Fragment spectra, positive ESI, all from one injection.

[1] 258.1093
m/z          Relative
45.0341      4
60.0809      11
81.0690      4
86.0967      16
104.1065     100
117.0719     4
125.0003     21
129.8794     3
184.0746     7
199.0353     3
Level 2: Glycero-3-phosphocholine | C8H20NO6P | [M+H]+ | C[N+](C)(C)CCOP(=O)([O-])OCC(O)CO.
Peaks: m/z 45.0341 C2H5O+; m/z 60.0809 C3H10N+; m/z 86.0967 C5H12N+; m/z 104.1065 C5H14NO+; m/z 125.0003 C2H6O4P+

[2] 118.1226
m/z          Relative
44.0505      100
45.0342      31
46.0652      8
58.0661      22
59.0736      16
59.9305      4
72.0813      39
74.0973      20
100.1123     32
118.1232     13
Level 2: N,N-Diethylethanolamine | C6H15NO | [M+H]+ | CCN(CC)CCO.
Peaks: m/z 45.0342 C2H5O+ (C4H11N lost); m/z 46.0652 C2H8N+ (C4H8O lost); m/z 72.0813 C4H10N+ (C2H6O lost); m/z 74.0973 C4H12N+ (C2H4O lost); m/z 100.1123 C6H14N+ (H2O lost); m/z 118.1232 precursor

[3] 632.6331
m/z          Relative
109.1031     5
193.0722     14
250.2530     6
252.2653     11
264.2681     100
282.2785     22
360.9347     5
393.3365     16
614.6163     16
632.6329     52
The ion is best explained as C42H82NO2+.
Peaks: m/z 250.2530 C17H32N+; m/z 264.2681 C18H34N+; m/z 282.2785 C18H36NO+; m/z 632.6329 precursor

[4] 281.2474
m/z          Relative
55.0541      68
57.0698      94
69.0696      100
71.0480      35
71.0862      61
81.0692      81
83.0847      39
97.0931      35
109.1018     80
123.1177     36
Ion formula C18H33O2+; adduct and structure open.
Peaks: m/z 55.0541 C4H7+; m/z 57.0698 C4H9+; m/z 69.0696 C5H9+; m/z 71.0862 C5H11+; m/z 81.0692 C6H9+; m/z 83.0847 C6H11+; m/z 109.1018 C8H13+

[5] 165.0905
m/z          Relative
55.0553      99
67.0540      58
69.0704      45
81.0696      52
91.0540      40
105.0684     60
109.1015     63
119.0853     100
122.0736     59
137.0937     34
Ion formula C10H13O2+; adduct and structure open.
Peaks: m/z 67.0540 C5H7+ (C5H6O2 lost); m/z 69.0704 C5H9+ (C5H4O2 lost); m/z 81.0696 C6H9+ (C4H4O2 lost); m/z 91.0540 C7H7+ (C3H6O2 lost); m/z 109.1015 C8H13+ (C2O2 lost); m/z 119.0853 C9H11+ (CH2O2 lost)
Ranked candidates: CC1=C2CCC(C)C=C2OC1=O as [M+H]+ (11%); schizonepetin, CC1=C2CCC(C)CC2(O)OC1=O as [M+H-H2O]+ (4%); other (85%)

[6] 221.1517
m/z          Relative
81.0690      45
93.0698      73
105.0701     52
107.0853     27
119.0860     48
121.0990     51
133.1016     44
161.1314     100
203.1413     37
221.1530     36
Ion formula C14H21O2+; adduct and structure open.
Peaks: m/z 81.0690 C6H9+; m/z 93.0698 C7H9+; m/z 105.0701 C8H9+; m/z 107.0853 C8H11+; m/z 119.0860 C9H11+; m/z 133.1016 C10H13+ (C4H8O2 lost); m/z 161.1314 C12H17+ (C2H4O2 lost); m/z 221.1530 precursor

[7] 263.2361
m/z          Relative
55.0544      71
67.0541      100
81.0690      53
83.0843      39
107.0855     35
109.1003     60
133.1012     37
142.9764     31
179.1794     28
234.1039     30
Ion formula C18H31O+; adduct and structure open.
Peaks: m/z 55.0544 C4H7+; m/z 67.0541 C5H7+; m/z 81.0690 C6H9+; m/z 107.0855 C8H11+; m/z 109.1003 C8H13+; m/z 133.1012 C10H13+; m/z 179.1794 C13H23+ (C5H8O lost)

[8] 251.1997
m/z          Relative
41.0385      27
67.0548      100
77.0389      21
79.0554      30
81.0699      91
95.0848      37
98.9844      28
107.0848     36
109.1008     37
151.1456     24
Ion formula C16H27O2+; adduct and structure open.
Peaks: m/z 41.0385 C3H5+; m/z 67.0548 C5H7+; m/z 77.0389 C6H5+; m/z 81.0699 C6H9+; m/z 95.0848 C7H11+; m/z 107.0848 C8H11+; m/z 109.1008 C8H13+

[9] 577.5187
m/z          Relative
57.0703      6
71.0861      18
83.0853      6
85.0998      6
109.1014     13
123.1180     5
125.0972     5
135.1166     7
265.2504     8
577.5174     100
Ion formula C37H69O4+; adduct and structure open.
Peaks: m/z 57.0703 C4H9+; m/z 71.0861 C5H11+; m/z 83.0853 C6H11+; m/z 109.1014 C8H13+; m/z 135.1166 C10H15+; m/z 577.5174 precursor

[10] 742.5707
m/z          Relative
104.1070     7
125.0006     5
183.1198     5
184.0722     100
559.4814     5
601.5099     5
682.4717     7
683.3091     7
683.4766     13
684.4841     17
[M+H]+ of PC O-34:3, C42H80NO7P (rule-based lipid annotation). Sum composition; the individual chains are not resolved.
Peaks: m/z 104.1070 C5H14NO+; m/z 125.0006 C2H6O4P+; m/z 184.0722 C5H15NO4P+; m/z 559.4814 C33H68O4P+

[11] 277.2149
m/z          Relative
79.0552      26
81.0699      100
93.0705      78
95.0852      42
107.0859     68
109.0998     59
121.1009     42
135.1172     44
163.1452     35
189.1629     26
Ion formula C18H29O2+; adduct and structure open.
Peaks: m/z 81.0699 C6H9+; m/z 93.0705 C7H9+; m/z 95.0852 C7H11+; m/z 107.0859 C8H11+; m/z 121.1009 C9H13+; m/z 135.1172 C10H15+; m/z 189.1629 C14H21+ (C4H8O2 lost)

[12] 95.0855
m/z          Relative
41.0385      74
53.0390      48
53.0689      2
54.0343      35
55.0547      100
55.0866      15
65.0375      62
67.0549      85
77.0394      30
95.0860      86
Ion formula C7H11+; adduct and structure open.
Peaks: m/z 41.0385 C3H5+ (C4H6 lost); m/z 53.0390 C4H5+ (C3H6 lost); m/z 55.0547 C4H7+ (C3H4 lost); m/z 65.0375 C5H5+ (C2H6 lost); m/z 67.0549 C5H7+ (C2H4 lost); m/z 95.0860 precursor

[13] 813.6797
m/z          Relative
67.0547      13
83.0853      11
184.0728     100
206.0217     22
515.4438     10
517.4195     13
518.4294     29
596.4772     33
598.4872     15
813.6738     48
Level 3: SM 42:2;O2 | C47H93N2O6P | [M+H]+.
Peaks: m/z 67.0547 C5H7+; m/z 83.0853 C6H11+; m/z 184.0728 C5H15NO4P+; m/z 206.0217 C6H9NO5P+; m/z 596.4772 C35H67NO4P+; m/z 813.6738 precursor

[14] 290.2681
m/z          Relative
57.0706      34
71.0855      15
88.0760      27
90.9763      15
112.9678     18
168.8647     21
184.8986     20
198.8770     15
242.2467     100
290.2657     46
Ion formula C16H36NO3+; adduct and structure open.
Peaks: m/z 57.0706 C4H9+; m/z 71.0855 C5H11+; m/z 88.0760 C4H10NO+; m/z 242.2467 C15H32NO+ (CH4O2 lost); m/z 290.2657 precursor

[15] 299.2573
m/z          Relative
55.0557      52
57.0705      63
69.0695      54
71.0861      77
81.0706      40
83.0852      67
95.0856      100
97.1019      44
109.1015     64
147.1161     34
Ion formula C18H35O3+; adduct and structure open.
Peaks: m/z 57.0705 C4H9+; m/z 69.0695 C5H9+; m/z 71.0861 C5H11+; m/z 81.0706 C6H9+; m/z 83.0852 C6H11+; m/z 95.0856 C7H11+; m/z 97.1019 C7H13+; m/z 109.1015 C8H13+; m/z 147.1161 C11H15+

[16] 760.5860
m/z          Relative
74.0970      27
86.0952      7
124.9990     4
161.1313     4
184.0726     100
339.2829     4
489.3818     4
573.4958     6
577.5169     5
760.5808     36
PC 34:1, C42H82NO8P, [M+H]+; phosphatidylcholine by its class-specific fragments.
Peaks: m/z 74.0970 C4H12N+; m/z 124.9990 C2H6O4P+; m/z 161.1313 C12H17+; m/z 184.0726 C5H15NO4P+; m/z 577.5169 C37H69O4+; m/z 760.5808 precursor

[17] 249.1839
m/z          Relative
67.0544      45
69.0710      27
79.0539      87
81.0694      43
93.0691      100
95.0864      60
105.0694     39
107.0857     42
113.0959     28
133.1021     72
Ion formula C16H25O2+; adduct and structure open.
Peaks: m/z 67.0544 C5H7+; m/z 79.0539 C6H7+; m/z 81.0694 C6H9+; m/z 93.0691 C7H9+; m/z 105.0694 C8H9+; m/z 107.0857 C8H11+; m/z 113.0959 C7H13O+

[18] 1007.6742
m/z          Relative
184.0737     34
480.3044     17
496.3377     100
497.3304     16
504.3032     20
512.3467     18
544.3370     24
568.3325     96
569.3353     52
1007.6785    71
No annotation.

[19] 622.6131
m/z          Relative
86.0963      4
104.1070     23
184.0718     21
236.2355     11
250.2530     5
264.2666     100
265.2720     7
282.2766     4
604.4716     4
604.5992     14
ceramide; Cer 18:1;O2/22:0; C40H79NO3; [M+H]+.
Peaks: m/z 250.2530 C17H32N+; m/z 604.5992 C40H78NO2+ (H2O lost)

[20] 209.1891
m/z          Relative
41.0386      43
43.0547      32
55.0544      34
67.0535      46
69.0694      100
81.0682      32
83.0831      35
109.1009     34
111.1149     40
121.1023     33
Ion formula C14H25O+; adduct and structure open.
Peaks: m/z 41.0386 C3H5+; m/z 43.0547 C3H7+; m/z 55.0544 C4H7+; m/z 67.0535 C5H7+; m/z 69.0694 C5H9+; m/z 109.1009 C8H13+

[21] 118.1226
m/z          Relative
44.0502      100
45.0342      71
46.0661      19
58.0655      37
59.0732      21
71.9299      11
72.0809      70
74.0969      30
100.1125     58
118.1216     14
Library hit: N,N-Diethylethanolamine; C6H15NO; [M+H]+; CCN(CC)CCO.
Peaks: m/z 44.0502 C2H6N+ (C4H10O lost); m/z 45.0342 C2H5O+ (C4H11N lost); m/z 58.0655 C3H8N+ (C3H8O lost); m/z 72.0809 C4H10N+ (C2H6O lost); m/z 74.0969 C4H12N+ (C2H4O lost); m/z 100.1125 C6H14N+ (H2O lost); m/z 118.1216 precursor

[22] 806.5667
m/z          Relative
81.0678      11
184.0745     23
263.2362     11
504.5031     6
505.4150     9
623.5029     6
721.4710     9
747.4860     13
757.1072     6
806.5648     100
PC 38:6, C46H80NO8P, [M+H]+; phosphatidylcholine by its class-specific fragments.
Peaks: m/z 184.0745 C12H10NO+; m/z 263.2362 C18H31O+; m/z 806.5648 precursor

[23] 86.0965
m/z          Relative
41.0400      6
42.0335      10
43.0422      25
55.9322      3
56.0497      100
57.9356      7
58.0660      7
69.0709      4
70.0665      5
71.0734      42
Ion formula C5H12N+; adduct and structure open. Possibly formed in the source.
Peaks: m/z 42.0335 C2H4N+ (C3H8 lost); m/z 56.0497 C3H6N+ (C2H6 lost); m/z 58.0660 C3H8N+ (C2H4 lost)

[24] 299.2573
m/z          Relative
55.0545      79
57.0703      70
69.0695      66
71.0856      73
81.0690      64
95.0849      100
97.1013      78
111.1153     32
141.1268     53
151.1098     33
Ion formula C18H35O3+; adduct and structure open.
Peaks: m/z 55.0545 C4H7+; m/z 57.0703 C4H9+; m/z 69.0695 C5H9+; m/z 71.0856 C5H11+; m/z 81.0690 C6H9+; m/z 95.0849 C7H11+; m/z 97.1013 C7H13+; m/z 141.1268 C9H17O+

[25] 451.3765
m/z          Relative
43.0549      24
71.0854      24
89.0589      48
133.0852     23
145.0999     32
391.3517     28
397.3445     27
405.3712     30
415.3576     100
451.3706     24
Ion formula C28H51O4+; adduct and structure open.
Peaks: m/z 43.0549 C3H7+; m/z 71.0854 C5H11+; m/z 397.3445 C28H45O+ (3 H2O lost); m/z 405.3712 C27H49O2+ (CH2O2 lost); m/z 415.3576 C28H47O2+ (2 H2O lost)
Ranked candidates for C28H50O4 [M+H]+: ergosta-3beta,5alpha,6beta,25-tetrol, CC(CCC(C)C(C)(C)O)C1CCC2C3CC(O)C4(O)CC(O)CCC4(C)C3CCC12C (19%); CC(C)C(C)CCC(C)C1CCC2C3C(O)C(O)C4(O)CC(O)CCC4(C)C3CCC12C (10%); CC(C)C(C)CCC(C)C1CCC2C3CC(O)C4(O)CC(O)CCC4(C)C3CCC12CO (6%); CC(C)C(C)CCC(C)C1CCC2C3CC(O)C4(O)CC(O)CC(O)C4(C)C3CCC12C (5%); other (60%)

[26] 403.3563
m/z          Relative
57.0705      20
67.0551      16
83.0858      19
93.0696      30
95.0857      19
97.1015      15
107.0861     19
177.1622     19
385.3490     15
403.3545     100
Ion formula C27H47O2+; adduct and structure open.
Peaks: m/z 57.0705 C4H9+; m/z 67.0551 C5H7+; m/z 83.0858 C6H11+; m/z 93.0696 C7H9+; m/z 95.0857 C7H11+; m/z 97.1015 C7H13+; m/z 107.0861 C8H11+; m/z 403.3545 precursor
Ranked candidates for C27H46O2 [M+H]+: 25-Hydroxycholesterol, CC(CCCC(C)(C)O)C1CCC2C3CC=C4CC(O)CCC4(C)C3CCC12C (24%); 4beta-hydroxy-cholesterol (LMST01010014), CC(C)CCCC(C)C1CCC2C3CC=C4C(O)C(O)CCC4(C)C3CCC12C (22%); CC(C)CCCC(C)C1CCC2C3CC4OC45CC(O)CCC5(C)C3CCC12C (11%); 20S-Hydroxycholesterol, CC(C)CCCC(C)(O)C1CCC2C3CC=C4CC(O)CCC4(C)C3CCC21C (9%); other (34%)

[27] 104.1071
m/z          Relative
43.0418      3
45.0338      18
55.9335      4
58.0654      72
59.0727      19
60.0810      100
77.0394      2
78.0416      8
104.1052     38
Best structure, with high confidence: Choline, C[N+](C)(C)CCO (C5H14NO, [M]+).
Peaks: m/z 45.0338 C2H5O+ (C3H9N lost); m/z 58.0654 C3H8N+ dimethyliminium; m/z 60.0810 C3H10N+ protonated trimethylamine
Ranked candidates for C5H14NO [M]+: Choline, C[N+](C)(C)CCO (93%); other (7%)

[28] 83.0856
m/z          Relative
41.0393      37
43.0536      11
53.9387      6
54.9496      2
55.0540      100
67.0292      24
Ion formula C6H11+; adduct and structure open.
Peaks: m/z 41.0393 C3H5+ (C3H6 lost); m/z 43.0536 C3H7+ (C3H4 lost); m/z 55.0540 C4H7+ (C2H4 lost)

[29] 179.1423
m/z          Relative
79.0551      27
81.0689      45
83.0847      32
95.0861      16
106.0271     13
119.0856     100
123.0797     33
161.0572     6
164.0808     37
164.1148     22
Ion formula C12H19O+; adduct and structure open.
Peaks: m/z 79.0551 C6H7+; m/z 81.0689 C6H9+ (C6H10O lost); m/z 83.0847 C6H11+ (C6H8O lost); m/z 95.0861 C7H11+ (C5H8O lost); m/z 119.0856 C9H11+ (C3H8O lost); m/z 123.0797 C8H11O+ (C4H8 lost)
Ranked candidates for C12H18O [M+H]+: 4-methyl-8-methylideneadamantan-2-ol, C=C1C2CC3CC1C(O)C(C2)C3C (7%); 1-(1,3-dimethylcyclohex-3-en-1-yl)but-3-en-1-one, C=CCC(=O)C1(C)CCC=C(C)C1 (5%); other (88%)

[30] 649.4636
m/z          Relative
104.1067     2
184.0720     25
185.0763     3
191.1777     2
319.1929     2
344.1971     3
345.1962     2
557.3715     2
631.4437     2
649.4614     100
No annotation.

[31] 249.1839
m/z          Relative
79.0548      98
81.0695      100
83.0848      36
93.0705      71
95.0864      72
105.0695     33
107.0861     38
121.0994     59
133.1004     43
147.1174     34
Ion formula C16H25O2+; adduct and structure open.
Peaks: m/z 79.0548 C6H7+; m/z 81.0695 C6H9+; m/z 83.0848 C6H11+; m/z 93.0705 C7H9+; m/z 105.0695 C8H9+; m/z 107.0861 C8H11+; m/z 133.1004 C10H13+; m/z 147.1174 C11H15+

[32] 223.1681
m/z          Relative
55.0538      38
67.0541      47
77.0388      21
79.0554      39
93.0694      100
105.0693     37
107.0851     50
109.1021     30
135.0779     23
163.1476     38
Ion formula C14H23O2+; adduct and structure open.
Peaks: m/z 55.0538 C4H7+; m/z 67.0541 C5H7+; m/z 77.0388 C6H5+; m/z 93.0694 C7H9+; m/z 105.0693 C8H9+; m/z 107.0851 C8H11+; m/z 163.1476 C12H19+ (C2H4O2 lost)

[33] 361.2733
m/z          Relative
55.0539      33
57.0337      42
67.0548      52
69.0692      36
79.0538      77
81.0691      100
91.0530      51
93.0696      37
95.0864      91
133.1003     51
Ion formula C23H37O3+; adduct and structure open.
Peaks: m/z 55.0539 C4H7+; m/z 57.0337 C3H5O+; m/z 67.0548 C5H7+; m/z 69.0692 C5H9+; m/z 79.0538 C6H7+; m/z 81.0691 C6H9+; m/z 93.0696 C7H9+; m/z 133.1003 C10H13+

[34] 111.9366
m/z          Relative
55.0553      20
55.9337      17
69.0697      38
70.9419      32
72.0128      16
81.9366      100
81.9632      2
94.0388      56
No confident match or formula.

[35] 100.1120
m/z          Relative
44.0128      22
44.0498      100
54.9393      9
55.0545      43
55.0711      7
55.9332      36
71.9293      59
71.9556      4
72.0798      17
Likely formula C6H13N ([M+H]+, ion C6H14N+).
Peaks: m/z 44.0498 C2H6N+ (C4H8 lost); m/z 55.0545 C4H7+ (C2H7N lost); m/z 72.0798 C4H10N+ (C2H4 lost)
Ranked candidates for C6H13N [M+H]+: CC1CCCCN1 (23%); 4-Methylpiperidine, CC1CCNCC1 (6%); Hexamethyleneimine, C1CCCNCC1 (5%); Cyclohexylamine, NC1CCCCC1 (5%); other (61%)

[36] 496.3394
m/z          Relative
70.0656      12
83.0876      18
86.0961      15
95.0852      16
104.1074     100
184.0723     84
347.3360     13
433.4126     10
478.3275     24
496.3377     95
LPC 16:0, C24H50NO7P, [M+H]+; lysophosphatidylcholine by its class-specific fragments.
Peaks: m/z 70.0656 C4H8N+; m/z 86.0961 C5H12N+; m/z 95.0852 C7H11+; m/z 104.1074 C5H14NO+; m/z 184.0723 C5H15NO4P+; m/z 478.3275 C24H49NO6P+ (H2O lost); m/z 496.3377 precursor

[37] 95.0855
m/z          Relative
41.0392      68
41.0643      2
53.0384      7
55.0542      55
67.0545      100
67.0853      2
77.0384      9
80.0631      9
Ion formula C7H11+; adduct and structure open.
Peaks: m/z 41.0392 C3H5+ (C4H6 lost); m/z 53.0384 C4H5+ (C3H6 lost); m/z 55.0542 C4H7+ (C3H4 lost); m/z 67.0545 C5H7+ (C2H4 lost)

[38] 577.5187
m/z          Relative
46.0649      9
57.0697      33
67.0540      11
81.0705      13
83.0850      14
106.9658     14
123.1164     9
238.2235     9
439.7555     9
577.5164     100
Ion formula C37H69O4+; adduct and structure open. Class: Glycerolipids.
Peaks: m/z 57.0697 C4H9+; m/z 67.0540 C5H7+; m/z 81.0705 C6H9+; m/z 83.0850 C6H11+; m/z 123.1164 C9H15+; m/z 577.5164 precursor

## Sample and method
Organism or sample type: Homo sapiens
MS platform: 6545 Q-TOF LC/MS
Dataset: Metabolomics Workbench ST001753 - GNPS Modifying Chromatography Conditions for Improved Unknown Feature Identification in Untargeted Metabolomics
